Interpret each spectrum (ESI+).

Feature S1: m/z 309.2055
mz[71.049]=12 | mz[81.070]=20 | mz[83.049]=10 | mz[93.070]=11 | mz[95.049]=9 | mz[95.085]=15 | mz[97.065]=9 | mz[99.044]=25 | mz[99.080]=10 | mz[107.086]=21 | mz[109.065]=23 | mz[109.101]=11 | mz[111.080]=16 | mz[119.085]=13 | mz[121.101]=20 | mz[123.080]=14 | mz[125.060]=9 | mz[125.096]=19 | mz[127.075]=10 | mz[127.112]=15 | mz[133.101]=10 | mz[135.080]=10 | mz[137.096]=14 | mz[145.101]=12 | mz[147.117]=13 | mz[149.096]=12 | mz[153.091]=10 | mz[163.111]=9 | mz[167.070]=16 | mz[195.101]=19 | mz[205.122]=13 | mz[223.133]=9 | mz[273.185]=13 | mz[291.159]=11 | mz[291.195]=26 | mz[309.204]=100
Composition C18H29O4+; not identified further. RT 3.7 min.

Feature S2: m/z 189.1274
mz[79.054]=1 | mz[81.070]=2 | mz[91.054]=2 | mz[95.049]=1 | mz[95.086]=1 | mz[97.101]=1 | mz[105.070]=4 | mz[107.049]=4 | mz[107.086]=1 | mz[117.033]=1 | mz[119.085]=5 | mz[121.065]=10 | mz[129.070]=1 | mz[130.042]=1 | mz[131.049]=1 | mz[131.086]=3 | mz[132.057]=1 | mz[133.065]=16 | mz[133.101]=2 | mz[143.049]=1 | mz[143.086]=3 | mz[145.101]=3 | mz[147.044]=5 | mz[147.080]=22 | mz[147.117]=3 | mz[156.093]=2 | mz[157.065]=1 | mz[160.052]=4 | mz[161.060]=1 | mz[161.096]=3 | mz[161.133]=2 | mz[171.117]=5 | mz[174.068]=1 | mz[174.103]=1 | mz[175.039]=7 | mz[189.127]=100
Composition C13H17O+; not identified further. RT 3.8 min.

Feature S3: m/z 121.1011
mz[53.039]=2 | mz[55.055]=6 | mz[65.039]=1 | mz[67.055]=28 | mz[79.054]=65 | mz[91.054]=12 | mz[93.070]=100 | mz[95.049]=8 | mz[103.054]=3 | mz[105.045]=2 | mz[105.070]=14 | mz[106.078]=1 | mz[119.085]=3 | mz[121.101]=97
Composition C9H13+; not identified further. RT 3.8 min.

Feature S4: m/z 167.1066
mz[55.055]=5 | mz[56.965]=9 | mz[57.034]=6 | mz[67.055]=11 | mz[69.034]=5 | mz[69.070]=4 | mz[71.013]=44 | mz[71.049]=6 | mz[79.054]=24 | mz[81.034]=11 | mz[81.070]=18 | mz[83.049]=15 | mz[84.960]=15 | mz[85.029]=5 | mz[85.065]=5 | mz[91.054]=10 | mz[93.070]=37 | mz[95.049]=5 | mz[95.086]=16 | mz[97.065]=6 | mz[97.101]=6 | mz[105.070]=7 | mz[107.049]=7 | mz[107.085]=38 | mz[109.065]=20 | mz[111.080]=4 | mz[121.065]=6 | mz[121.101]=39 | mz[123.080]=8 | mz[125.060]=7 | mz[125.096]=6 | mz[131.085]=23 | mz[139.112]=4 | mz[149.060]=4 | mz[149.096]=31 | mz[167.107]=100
Composition C10H15O2+; not identified further. RT 3.8 min.

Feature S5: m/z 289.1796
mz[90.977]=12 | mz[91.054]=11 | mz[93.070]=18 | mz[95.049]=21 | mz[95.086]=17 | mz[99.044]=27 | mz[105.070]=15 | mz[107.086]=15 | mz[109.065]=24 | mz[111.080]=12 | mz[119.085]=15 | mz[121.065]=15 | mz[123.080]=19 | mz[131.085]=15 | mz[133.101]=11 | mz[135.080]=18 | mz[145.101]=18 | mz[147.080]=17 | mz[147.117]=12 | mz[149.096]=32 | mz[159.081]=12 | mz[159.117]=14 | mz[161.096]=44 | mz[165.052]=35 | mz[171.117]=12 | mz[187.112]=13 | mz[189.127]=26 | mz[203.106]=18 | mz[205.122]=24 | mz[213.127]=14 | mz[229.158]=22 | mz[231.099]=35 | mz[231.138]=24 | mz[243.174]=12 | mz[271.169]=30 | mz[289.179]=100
Composition C18H25O3+; not identified further. RT 3.6 min.

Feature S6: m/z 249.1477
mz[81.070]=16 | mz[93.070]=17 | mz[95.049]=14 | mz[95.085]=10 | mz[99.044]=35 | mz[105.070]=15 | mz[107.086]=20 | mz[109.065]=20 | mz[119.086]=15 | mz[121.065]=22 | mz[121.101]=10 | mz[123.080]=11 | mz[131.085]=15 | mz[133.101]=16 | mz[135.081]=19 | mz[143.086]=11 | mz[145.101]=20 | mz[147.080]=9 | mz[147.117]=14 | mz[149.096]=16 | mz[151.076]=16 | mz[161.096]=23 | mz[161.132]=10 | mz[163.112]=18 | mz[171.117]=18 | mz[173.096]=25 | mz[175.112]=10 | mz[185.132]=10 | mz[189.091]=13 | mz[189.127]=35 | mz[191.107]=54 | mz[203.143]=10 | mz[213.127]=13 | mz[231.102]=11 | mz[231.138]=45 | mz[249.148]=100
Fragments: 231.138 C15H19O2+, 191.107 C12H15O2+, 189.127 C13H17O+, 173.096 C12H13O+, 161.096 C11H13O+, 99.044 C5H7O2+. Composition C15H21O3+; not identified further. RT 3.6 min.

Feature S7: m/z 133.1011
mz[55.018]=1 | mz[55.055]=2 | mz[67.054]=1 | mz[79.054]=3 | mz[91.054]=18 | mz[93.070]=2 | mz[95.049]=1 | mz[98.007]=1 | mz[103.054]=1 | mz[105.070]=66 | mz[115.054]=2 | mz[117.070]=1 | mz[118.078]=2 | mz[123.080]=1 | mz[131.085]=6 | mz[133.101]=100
Composition C10H13+; not identified further. RT 3.8 min.

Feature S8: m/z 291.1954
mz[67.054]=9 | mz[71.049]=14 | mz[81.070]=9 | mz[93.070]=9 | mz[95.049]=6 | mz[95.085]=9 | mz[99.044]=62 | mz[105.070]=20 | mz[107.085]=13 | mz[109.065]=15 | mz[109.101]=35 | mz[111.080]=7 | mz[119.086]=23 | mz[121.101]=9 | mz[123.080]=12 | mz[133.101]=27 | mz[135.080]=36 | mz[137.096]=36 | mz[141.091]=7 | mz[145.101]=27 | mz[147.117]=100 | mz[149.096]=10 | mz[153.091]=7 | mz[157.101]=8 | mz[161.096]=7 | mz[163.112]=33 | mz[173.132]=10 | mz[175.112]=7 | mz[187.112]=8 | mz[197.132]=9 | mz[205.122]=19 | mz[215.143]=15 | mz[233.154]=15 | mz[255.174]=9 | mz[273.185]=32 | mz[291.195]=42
Main product ions: 147.117 C11H15+, 99.044 C5H7O2+. Composition C18H27O3+; not identified further. RT 3.8 min.

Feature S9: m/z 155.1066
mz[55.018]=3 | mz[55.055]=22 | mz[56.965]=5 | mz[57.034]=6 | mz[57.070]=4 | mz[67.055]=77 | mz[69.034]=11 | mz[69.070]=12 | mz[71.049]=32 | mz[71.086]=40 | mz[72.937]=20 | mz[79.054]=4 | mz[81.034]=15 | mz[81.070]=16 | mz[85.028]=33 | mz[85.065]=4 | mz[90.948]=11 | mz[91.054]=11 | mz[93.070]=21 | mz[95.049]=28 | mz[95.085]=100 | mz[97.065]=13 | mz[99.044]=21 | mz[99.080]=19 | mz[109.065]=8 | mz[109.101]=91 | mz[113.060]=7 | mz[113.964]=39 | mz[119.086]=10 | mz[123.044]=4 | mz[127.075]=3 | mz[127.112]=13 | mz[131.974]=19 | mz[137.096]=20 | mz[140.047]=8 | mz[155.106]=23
Composition C9H15O2+; not identified further. RT 3.7 min.

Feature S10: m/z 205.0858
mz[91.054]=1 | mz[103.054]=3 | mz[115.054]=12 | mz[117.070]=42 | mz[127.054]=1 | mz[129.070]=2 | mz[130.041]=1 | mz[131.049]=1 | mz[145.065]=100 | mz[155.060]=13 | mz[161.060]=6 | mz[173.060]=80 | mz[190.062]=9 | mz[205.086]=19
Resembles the [M+H-H2O]+ spectrum of Sinapyl alcohol (COc1cc(C=CCO)cc(OC)c1O, m/z 193.0859); the precursor differs by +C. That gives C12H13O3+. Treat the relationship as a lead only. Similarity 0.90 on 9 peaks. RT 3.8 min.

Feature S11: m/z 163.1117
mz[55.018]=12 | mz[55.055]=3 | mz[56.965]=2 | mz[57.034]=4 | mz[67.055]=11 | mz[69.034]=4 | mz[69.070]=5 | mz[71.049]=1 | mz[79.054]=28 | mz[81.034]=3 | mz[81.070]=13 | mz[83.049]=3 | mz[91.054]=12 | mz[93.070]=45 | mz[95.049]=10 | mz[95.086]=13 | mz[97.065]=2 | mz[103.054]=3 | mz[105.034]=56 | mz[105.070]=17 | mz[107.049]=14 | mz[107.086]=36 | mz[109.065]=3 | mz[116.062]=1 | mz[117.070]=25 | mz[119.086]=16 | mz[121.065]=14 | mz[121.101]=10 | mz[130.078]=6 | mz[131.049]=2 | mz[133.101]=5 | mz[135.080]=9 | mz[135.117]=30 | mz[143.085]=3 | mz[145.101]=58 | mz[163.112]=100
Composition C11H15O+; not identified further. RT 3.9 min.

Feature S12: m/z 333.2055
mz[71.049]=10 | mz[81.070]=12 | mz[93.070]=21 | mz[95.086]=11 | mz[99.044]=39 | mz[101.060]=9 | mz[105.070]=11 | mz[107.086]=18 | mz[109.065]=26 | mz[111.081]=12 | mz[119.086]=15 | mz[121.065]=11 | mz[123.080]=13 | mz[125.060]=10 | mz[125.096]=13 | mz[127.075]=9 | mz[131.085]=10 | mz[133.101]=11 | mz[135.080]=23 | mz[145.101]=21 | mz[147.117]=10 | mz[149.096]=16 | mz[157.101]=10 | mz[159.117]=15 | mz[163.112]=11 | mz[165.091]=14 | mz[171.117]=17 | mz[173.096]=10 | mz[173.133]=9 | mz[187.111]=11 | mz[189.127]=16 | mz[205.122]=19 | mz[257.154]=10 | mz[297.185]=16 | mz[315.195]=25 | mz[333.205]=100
Composition C20H29O4+; not identified further. RT 3.8 min.

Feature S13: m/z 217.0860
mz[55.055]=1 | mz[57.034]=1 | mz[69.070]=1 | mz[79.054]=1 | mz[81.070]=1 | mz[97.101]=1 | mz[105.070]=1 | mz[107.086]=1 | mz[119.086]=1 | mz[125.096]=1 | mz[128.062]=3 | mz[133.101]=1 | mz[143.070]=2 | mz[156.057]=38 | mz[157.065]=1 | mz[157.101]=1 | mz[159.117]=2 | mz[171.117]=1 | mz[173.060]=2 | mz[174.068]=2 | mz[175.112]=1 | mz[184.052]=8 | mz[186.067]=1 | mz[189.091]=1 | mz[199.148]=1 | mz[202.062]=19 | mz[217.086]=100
Composition C13H13O3+; not identified further. RT 3.9 min.

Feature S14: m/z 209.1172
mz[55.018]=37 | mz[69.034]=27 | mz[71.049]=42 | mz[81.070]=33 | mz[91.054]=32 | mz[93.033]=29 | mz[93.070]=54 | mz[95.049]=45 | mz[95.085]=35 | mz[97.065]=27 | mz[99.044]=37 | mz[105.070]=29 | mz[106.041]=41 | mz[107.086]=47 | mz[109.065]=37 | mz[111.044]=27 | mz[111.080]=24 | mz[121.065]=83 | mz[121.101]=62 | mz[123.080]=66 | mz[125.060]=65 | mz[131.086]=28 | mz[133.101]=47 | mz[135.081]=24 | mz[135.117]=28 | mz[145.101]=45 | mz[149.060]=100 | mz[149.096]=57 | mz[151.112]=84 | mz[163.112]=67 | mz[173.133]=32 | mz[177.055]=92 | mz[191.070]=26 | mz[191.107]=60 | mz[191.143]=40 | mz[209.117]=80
Main product ions: 163.112 C11H15O+, 151.112 C10H15O+, 149.060 C9H9O2+, 125.060 C7H9O2+, 123.080 C8H11O+, 121.065 C8H9O+. Composition C12H17O3+; not identified further. RT 3.6 min.

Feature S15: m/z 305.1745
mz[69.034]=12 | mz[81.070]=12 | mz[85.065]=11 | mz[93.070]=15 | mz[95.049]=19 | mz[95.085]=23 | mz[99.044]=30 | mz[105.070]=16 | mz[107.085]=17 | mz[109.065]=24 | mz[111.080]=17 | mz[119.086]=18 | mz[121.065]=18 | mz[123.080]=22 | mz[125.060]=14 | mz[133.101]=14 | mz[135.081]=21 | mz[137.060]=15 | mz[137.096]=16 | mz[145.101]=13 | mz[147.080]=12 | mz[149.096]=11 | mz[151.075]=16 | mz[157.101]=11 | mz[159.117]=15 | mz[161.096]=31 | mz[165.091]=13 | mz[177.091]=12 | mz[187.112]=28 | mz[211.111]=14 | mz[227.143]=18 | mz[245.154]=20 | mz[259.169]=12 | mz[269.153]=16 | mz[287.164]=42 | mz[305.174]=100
Assigned ions: 287.164 C18H23O3+, 161.096 C11H13O+. Composition C18H25O4+; not identified further. RT 3.8 min.

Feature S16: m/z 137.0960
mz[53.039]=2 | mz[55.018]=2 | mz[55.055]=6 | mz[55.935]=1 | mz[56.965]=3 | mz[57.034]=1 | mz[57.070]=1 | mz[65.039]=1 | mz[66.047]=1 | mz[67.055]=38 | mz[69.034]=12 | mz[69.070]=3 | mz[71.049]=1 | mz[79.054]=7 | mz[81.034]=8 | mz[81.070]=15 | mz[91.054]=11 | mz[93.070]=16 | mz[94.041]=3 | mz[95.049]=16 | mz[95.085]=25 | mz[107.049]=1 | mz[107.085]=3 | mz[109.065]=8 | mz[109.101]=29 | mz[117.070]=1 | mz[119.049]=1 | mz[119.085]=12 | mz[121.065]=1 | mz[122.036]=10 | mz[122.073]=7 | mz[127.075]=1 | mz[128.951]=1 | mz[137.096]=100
Composition C9H13O+; not identified further. RT 3.8 min.

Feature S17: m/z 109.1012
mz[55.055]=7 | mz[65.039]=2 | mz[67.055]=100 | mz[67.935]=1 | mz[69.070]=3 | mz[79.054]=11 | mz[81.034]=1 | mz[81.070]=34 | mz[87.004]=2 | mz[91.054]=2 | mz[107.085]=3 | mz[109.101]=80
Peaks explained: 81.070 C6H9+, 79.054 C6H7+, 67.055 C5H7+. Composition C8H13+; not identified further. RT 3.8 min.

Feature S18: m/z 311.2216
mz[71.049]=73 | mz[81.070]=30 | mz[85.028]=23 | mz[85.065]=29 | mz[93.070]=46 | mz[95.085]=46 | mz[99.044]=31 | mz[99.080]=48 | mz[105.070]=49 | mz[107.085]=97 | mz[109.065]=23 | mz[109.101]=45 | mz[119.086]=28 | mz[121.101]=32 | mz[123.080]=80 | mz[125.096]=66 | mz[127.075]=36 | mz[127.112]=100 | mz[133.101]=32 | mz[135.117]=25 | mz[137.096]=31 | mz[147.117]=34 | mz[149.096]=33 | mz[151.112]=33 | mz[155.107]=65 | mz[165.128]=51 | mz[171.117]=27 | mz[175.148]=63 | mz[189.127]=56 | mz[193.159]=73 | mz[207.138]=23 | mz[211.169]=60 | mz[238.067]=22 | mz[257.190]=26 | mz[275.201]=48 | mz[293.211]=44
Composition C18H31O4+; not identified further. RT 3.9 min.

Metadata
Source given for the study: environmental samples
Acquired on: Q Exactive
Method: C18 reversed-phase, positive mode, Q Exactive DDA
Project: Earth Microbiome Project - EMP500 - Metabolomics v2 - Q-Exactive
